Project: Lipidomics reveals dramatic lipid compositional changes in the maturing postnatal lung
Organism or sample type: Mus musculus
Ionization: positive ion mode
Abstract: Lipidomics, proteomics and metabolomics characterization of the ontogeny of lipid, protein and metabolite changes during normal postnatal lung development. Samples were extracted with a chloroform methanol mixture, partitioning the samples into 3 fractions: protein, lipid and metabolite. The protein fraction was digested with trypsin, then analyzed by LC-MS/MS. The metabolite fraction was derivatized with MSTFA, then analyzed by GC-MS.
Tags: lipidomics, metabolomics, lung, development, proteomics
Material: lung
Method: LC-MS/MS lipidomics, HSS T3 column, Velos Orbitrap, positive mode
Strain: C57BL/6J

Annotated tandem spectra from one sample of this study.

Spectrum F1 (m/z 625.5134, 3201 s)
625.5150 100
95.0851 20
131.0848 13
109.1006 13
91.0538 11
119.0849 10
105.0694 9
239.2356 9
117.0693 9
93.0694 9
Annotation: Fragment formulas: 131.0848 C10H11+, 109.1006 C8H13+, 95.0851 C7H11+. Ion formula C41H69O4+; adduct and structure open. Class: Glycerolipids. (p = 0.98)

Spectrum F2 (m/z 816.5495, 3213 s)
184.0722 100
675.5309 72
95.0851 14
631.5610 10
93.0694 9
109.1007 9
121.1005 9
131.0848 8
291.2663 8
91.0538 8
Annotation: Main product ions: 631.5610 C41H75O4+, 184.0722 C5H15NO4P+, 95.0851 C7H11+. Ion formula C47H79NO8P+; adduct and structure open. Class: Glycerophospholipids. (p = 0.92)

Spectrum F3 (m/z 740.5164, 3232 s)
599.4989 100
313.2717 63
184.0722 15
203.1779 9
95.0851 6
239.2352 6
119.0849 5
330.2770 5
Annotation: Fragments: 599.4989 C39H67O4+, 313.2717 C19H37O3+. Ion formula C41H75NO8P+; adduct and structure open. Class: Glycerophospholipids. (p = 1.00)

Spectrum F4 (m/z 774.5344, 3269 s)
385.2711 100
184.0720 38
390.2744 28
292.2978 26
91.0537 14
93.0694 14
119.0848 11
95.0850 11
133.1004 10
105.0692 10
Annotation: Assigned ions: 390.2744 C20H41NO4P+, 385.2711 C25H37O3+, 292.2978 C20H38N+, 184.0720 C5H15NO4P+, 93.0694 C7H9+, 91.0537 C7H7+. Ion formula C45H77NO7P+; adduct and structure open. (p = 1.00)

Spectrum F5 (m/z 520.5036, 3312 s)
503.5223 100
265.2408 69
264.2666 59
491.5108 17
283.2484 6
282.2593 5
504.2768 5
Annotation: ceramide; Cer 18:1;O2/16:0; C34H67NO3; [M+H-H2O]+. Double-bond positions are not determined.

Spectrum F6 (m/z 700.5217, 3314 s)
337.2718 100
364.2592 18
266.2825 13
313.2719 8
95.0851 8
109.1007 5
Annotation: Fragment formulas: 364.2592 C18H39NO4P+, 337.2718 C21H37O3+. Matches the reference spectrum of PE O-34:3: C39H74NO7P, ion [M+H]+. Only the total of carbons and double bonds is known.

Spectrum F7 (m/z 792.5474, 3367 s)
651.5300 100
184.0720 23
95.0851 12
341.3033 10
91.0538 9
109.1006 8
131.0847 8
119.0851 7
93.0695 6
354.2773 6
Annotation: Fragments: 341.3033 C21H41O3+, 184.0720 C5H15NO4P+, 95.0851 C7H11+, 91.0538 C7H7+. Ion formula C45H79NO8P+; adduct and structure open. Class: Glycerophospholipids. (p = 1.00)

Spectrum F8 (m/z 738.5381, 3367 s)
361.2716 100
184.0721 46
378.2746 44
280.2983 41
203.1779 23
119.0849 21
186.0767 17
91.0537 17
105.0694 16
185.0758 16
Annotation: Peaks explained: 361.2716 C23H37O3+, 184.0721 C5H15NO4P+. Ion formula C42H77NO7P+; adduct and structure open. Class: Glycerophospholipids. (p = 1.00)

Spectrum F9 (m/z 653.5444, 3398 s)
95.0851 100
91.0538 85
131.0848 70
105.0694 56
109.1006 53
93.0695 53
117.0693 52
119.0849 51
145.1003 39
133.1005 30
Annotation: Peaks explained: 95.0851 C7H11+, 91.0538 C7H7+. Ion formula C43H73O4+; adduct and structure open. Class: Glycerolipids. (p = 0.98)

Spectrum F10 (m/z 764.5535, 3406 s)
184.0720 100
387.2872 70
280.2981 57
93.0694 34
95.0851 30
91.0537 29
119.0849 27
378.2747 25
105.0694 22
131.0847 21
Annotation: Peaks explained: 387.2872 C25H39O3+, 280.2981 C19H38N+, 184.0720 C5H15NO4P+. ether phosphatidylcholine; PC O-36:6; C44H78NO7P; [M+H]+.

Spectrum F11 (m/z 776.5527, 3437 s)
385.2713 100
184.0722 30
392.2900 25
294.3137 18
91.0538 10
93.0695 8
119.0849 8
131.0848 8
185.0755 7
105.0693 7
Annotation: Fragments: 392.2900 C20H43NO4P+, 385.2713 C25H37O3+, 294.3137 C20H40N+, 184.0722 C5H15NO4P+. Ion formula C45H79NO7P+; adduct and structure open. (p = 1.00)

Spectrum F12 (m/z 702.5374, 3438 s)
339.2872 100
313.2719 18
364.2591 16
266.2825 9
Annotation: Main product ions: 364.2591 C18H39NO4P+, 339.2872 C21H39O3+, 313.2719 C19H37O3+. Likely formula C39H76NO7P ([M+H]+, ion C39H77NO7P+). Class: Glycerophospholipids. (p = 0.98)
